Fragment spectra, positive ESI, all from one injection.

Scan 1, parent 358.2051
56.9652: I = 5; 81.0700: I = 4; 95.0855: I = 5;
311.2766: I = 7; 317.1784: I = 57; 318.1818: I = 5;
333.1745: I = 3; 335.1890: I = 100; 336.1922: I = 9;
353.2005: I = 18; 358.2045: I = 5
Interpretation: No confident match or formula. Observed at 286 s.

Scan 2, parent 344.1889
67.0547: I = 10 "C5H7+"; 71.0859: I = 24 "C5H11+"; 81.0700: I = 33 "C6H9+";
93.0700: I = 20 "C7H9+"; 95.0856: I = 42 "C7H11+"; 96.0444: I = 11 "C5H6NO+";
107.0853: I = 21 "C8H11+"; 109.1012: I = 13 "C8H13+"; 119.0854: I = 10 "C9H11+";
121.1013: I = 12 "C9H13+"; 133.1012: I = 13 "C10H13+"; 135.1163: I = 45 "C10H15+";
147.1167: I = 59 "C11H15+ (loss of C6H15NO4S)"; 149.1328: I = 23 "C11H17+ (loss of C6H13NO4S)"; 155.1434: I = 42 "C10H19O+ (loss of C7H11NO3S)";
161.1324: I = 32 "C12H17+ (loss of C5H13NO4S)"; 177.1272: I = 11 "C12H17O+ (loss of C5H13NO3S)"; 222.1849: I = 72 "C14H24NO+ (loss of C3H6O3S)";
223.1688: I = 12 "C14H23O2+ (loss of C3H7NO2S)"; 239.1463: I = 34 "C14H23OS+ (loss of C3H7NO3)"; 240.1969: I = 40;
344.1894: I = 100 "precursor"
Interpretation: Ion formula C17H30NO4S+; adduct and structure open. Observed at 289 s.

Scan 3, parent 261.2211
67.0545: I = 10 "C5H7+ (loss of C13H22O)"; 69.0699: I = 11 "C5H9+ (loss of C13H20O)"; 79.0543: I = 15 "C6H7+ (loss of C12H22O)";
81.0701: I = 26 "C6H9+ (loss of C12H20O)"; 93.0698: I = 45 "C7H9+ (loss of C11H20O)"; 95.0855: I = 29 "C7H11+ (loss of C11H18O)";
105.0696: I = 12 "C8H9+ (loss of C10H20O)"; 107.0855: I = 37 "C8H11+ (loss of C10H18O)"; 109.1012: I = 14 "C8H13+ (loss of C10H16O)";
119.0854: I = 11 "C9H11+ (loss of C9H18O)"; 121.1011: I = 44 "C9H13+ (loss of C9H16O)"; 131.0854: I = 29 "C10H11+ (loss of C8H18O)";
133.1011: I = 28 "C10H13+ (loss of C8H16O)"; 135.1169: I = 25 "C10H15+ (loss of C8H14O)"; 145.1013: I = 24 "C11H13+ (loss of C7H16O)";
147.1169: I = 29 "C11H15+ (loss of C7H14O)"; 149.1321: I = 12 "C11H17+ (loss of C7H12O)"; 159.1166: I = 27 "C12H15+ (loss of C6H14O)";
173.1325: I = 12 "C13H17+ (loss of C5H12O)"; 215.1808: I = 12; 243.2099: I = 50 "C18H27+ (loss of H2O)";
261.2206: I = 100 "precursor"
Interpretation: Ion formula C18H29O+; adduct and structure open. Likely class: Fatty Acyls. Observed at 293 s.

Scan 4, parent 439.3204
81.0701: I = 18 "C6H9+"; 93.0699: I = 14 "C7H9+"; 95.0856: I = 29 "C7H11+";
105.0699: I = 16 "C8H9+"; 107.0854: I = 27 "C8H11+"; 109.1012: I = 17 "C8H13+";
119.0853: I = 27 "C9H11+"; 121.1011: I = 21 "C9H13+"; 135.1167: I = 15 "C10H15+";
145.1007: I = 22 "C11H13+"; 147.1168: I = 18 "C11H15+"; 149.0961: I = 100 "C10H13O+";
157.1014: I = 15 "C12H13+"; 159.1165: I = 21 "C12H15+"; 161.1327: I = 17 "C12H17+";
173.1322: I = 21 "C13H17+"; 185.1323: I = 14 "C14H17+"; 187.1482: I = 17 "C14H19+";
189.1269: I = 15 "C13H17O+"; 201.1635: I = 18 "C15H21+"; 267.1197: I = 38;
439.3149: I = 25
Interpretation: Ion formula C29H43O3+; adduct and structure open. Observed at 292 s.

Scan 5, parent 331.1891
67.0546: I = 10 "C5H7+"; 77.0639: I = 6; 81.0698: I = 11 "C6H9+";
95.0853: I = 10 "C7H11+"; 107.0852: I = 10 "C8H11+"; 109.1012: I = 7 "C8H13+";
131.0859: I = 9 "C10H11+"; 160.0864: I = 7; 179.1068: I = 14 "C11H15O2+ (loss of C9H12O2)";
203.1067: I = 37 "C13H15O2+ (loss of C7H12O2)"; 285.1847: I = 8 "C19H25O2+ (loss of CH2O2)"; 313.2164: I = 10;
331.1893: I = 100 "precursor"
Interpretation: Ion formula C20H27O4+; adduct and structure open. Observed at 294 s.

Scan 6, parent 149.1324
55.0546: I = 6 "C4H7+ (loss of C7H10)"; 67.0548: I = 3; 69.0701: I = 5 "C5H9+ (loss of C6H8)";
79.0543: I = 27 "C6H7+ (loss of C5H10)"; 81.0699: I = 24 "C6H9+ (loss of C5H8)"; 91.0539: I = 22 "C7H7+ (loss of C4H10)";
93.0699: I = 74 "C7H9+ (loss of C4H8)"; 95.0855: I = 3 "C7H11+ (loss of C4H6)"; 103.0541: I = 6;
105.0699: I = 16 "C8H9+ (loss of C3H8)"; 107.0488: I = 6; 107.0855: I = 54 "C8H11+ (loss of C3H6)";
120.0884: I = 3; 121.0283: I = 14; 121.0649: I = 5;
121.1012: I = 47 "C9H13+ (loss of C2H4)"; 122.0192: I = 3; 130.9664: I = 5;
131.0489: I = 4; 131.0858: I = 14; 133.1012: I = 7 "C10H13+ (loss of CH4)";
149.1325: I = 100 "precursor"
Interpretation: Ion formula C11H17+; adduct and structure open. Observed at 288 s.

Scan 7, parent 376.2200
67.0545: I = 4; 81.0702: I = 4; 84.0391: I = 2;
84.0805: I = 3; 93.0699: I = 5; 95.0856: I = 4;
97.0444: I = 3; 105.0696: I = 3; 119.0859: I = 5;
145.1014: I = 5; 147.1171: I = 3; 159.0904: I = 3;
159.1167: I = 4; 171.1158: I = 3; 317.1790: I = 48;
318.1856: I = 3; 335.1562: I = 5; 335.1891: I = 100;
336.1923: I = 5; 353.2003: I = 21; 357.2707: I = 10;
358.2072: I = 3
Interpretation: No annotation. Observed at 286 s.

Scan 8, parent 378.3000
67.0546: I = 4 "C5H7+"; 81.0698: I = 4 "C6H9+"; 83.0857: I = 2 "C6H11+";
93.0695: I = 2 "C7H9+"; 95.0856: I = 5 "C7H11+"; 107.0851: I = 4 "C8H11+";
109.1009: I = 4 "C8H13+"; 121.1017: I = 8 "C9H13+"; 145.1012: I = 3 "C11H13+";
159.1164: I = 3 "C12H15+"; 183.1175: I = 3 "C14H15+ (loss of C9H25NO3)"; 334.2742: I = 4 "C21H36NO2+ (loss of C2H4O)";
378.3007: I = 100 "precursor"
Interpretation: Ion formula C23H40NO3+; adduct and structure open. Observed at 293 s.

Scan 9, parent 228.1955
55.0547: I = 8 "C4H7+ (loss of C9H19NO2)"; 57.0704: I = 8 "C4H9+ (loss of C9H17NO2)"; 67.0546: I = 33 "C5H7+ (loss of C8H19NO2)";
69.0702: I = 29 "C5H9+ (loss of C8H17NO2)"; 71.0858: I = 11 "C5H11+ (loss of C8H15NO2)"; 81.0699: I = 52 "C6H9+ (loss of C7H17NO2)";
83.0857: I = 28 "C6H11+ (loss of C7H15NO2)"; 85.1009: I = 9 "C6H13+ (loss of C7H13NO2)"; 93.0697: I = 8 "C7H9+ (loss of C6H17NO2)";
95.0855: I = 100 "C7H11+ (loss of C6H15NO2)"; 97.0652: I = 8 "C6H9O+ (loss of C7H17NO)"; 97.1011: I = 32 "C7H13+ (loss of C6H13NO2)";
105.0699: I = 7 "C8H9+ (loss of C5H17NO2)"; 109.1011: I = 58 "C8H13+ (loss of C5H13NO2)"; 111.0800: I = 10 "C7H11O+ (loss of C6H15NO)";
119.0858: I = 10 "C9H11+ (loss of C4H15NO2)"; 133.1010: I = 22 "C10H13+ (loss of C3H13NO2)"; 145.1010: I = 8;
147.1168: I = 13 "C11H15+ (loss of C2H11NO2)"; 157.1015: I = 9; 175.1478: I = 49 "C13H19+ (loss of 2 H2O + NH3)";
193.1587: I = 21 "C13H21O+ (loss of H2O + NH3)"
Interpretation: Ion formula C13H26NO2+; adduct and structure open. Observed at 284 s.

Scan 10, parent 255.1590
57.0703: I = 10 "C4H9+ (loss of C10H14O4)"; 83.0856: I = 3; 95.0855: I = 6 "C7H11+ (loss of C7H12O4)";
107.0857: I = 3; 109.1012: I = 19 "C8H13+ (loss of C6H10O4)"; 111.0802: I = 3;
125.0960: I = 4 "C8H13O+ (loss of C6H10O3)"; 135.0804: I = 4; 137.0961: I = 8 "C9H13O+ (loss of C5H10O3)";
139.0752: I = 15 "C8H11O2+ (loss of C6H12O2)"; 149.1326: I = 10 "C11H17+ (loss of C3H6O4)"; 151.1118: I = 3;
151.1481: I = 11 "C11H19+ (loss of C3H4O4)"; 153.0908: I = 2; 167.1428: I = 10 "C11H19O+ (loss of C3H4O3)";
175.1481: I = 3; 191.1432: I = 5 "C13H19O+ (loss of CH2O2 + H2O)"; 193.1584: I = 5 "C13H21O+ (loss of CH2O3)";
195.1379: I = 100 "C12H19O2+ (loss of C2H4O2)"; 196.1411: I = 6; 238.1442: I = 3;
255.1559: I = 7 "precursor"
Interpretation: Likely formula C14H22O4 ([M+H]+, ion C14H23O4+). Observed at 286 s.

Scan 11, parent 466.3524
81.0701: I = 3 "C6H9+"; 95.0853: I = 5 "C7H11+"; 97.1013: I = 4 "C7H13+";
107.0856: I = 3 "C8H11+"; 109.1012: I = 3 "C8H13+"; 133.1011: I = 2 "C10H13+";
145.1010: I = 6 "C11H13+"; 147.1170: I = 4 "C11H15+"; 157.1013: I = 4 "C12H13+";
159.1174: I = 5 "C12H15+"; 171.1170: I = 3 "C13H15+"; 173.1324: I = 3 "C13H17+";
229.1584: I = 2; 251.1798: I = 2 "C19H23+"; 253.1942: I = 4 "C19H25+";
269.1901: I = 6; 377.2833: I = 3 "C27H37O+ (loss of H11NO4)"; 395.2945: I = 34 "C27H39O2+ (loss of H9NO3)";
396.2970: I = 5; 413.3048: I = 100 "C27H41O3+ (loss of 2 H2O + NH3)"; 414.3080: I = 13;
466.3543: I = 6 "precursor"
Interpretation: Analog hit: trihydroxycholestanoic acid | CC(CCCC(C)C1CCC2C3C(O)CC4CC(O)CCC4(C)C3CC(O)C12C)C(=O)O | [M+NH4]+ | delta -2.0157 | -H2. So [M+NH4]+ of C27H44O5. Most simply two fewer hydrogens (one more ring or double bond), position undetermined. The formula is firmer than the structure. Observed at 295 s.

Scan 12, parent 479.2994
95.0854: I = 13 "C7H11+"; 99.0441: I = 7 "C5H7O2+"; 107.0856: I = 7 "C8H11+";
119.0853: I = 7 "C9H11+"; 121.1012: I = 7 "C9H13+"; 126.0217: I = 42;
143.0855: I = 7 "C11H11+"; 145.1012: I = 14 "C11H13+"; 147.1167: I = 7 "C11H15+";
157.1014: I = 16 "C12H13+"; 159.1167: I = 19 "C12H15+"; 173.1327: I = 7 "C13H17+";
208.0645: I = 7; 209.1327: I = 20 "C16H17+"; 211.1479: I = 7 "C16H19+";
227.1429: I = 14 "C16H19O+"; 251.1790: I = 43 "C19H23+"; 269.1898: I = 100 "C19H25O+";
287.2000: I = 94 "C19H27O2+ (loss of C8H16O5)"; 305.2103: I = 54 "C19H29O3+ (loss of C8H14O4)"; 337.2520: I = 16 "C24H33O+ (loss of C3H10O6)";
462.2674: I = 22
Interpretation: Likely formula C27H42O7 ([M+H]+, ion C27H43O7+). Observed at 289 s.

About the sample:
Species: Mus musculus
Acquired on: Q Exactive
This injection: material: stool; latitude and longitude as deposited: 42.06 N, 87.67 W; strain: C57BL/6N; sleep: sleep deprivation; treatment: MV; extract: methanol-water (1:1); method: C18 reverse phase, positive mode, Q Exactive; time: post stress
Project: ONR Primary - Stool
Repository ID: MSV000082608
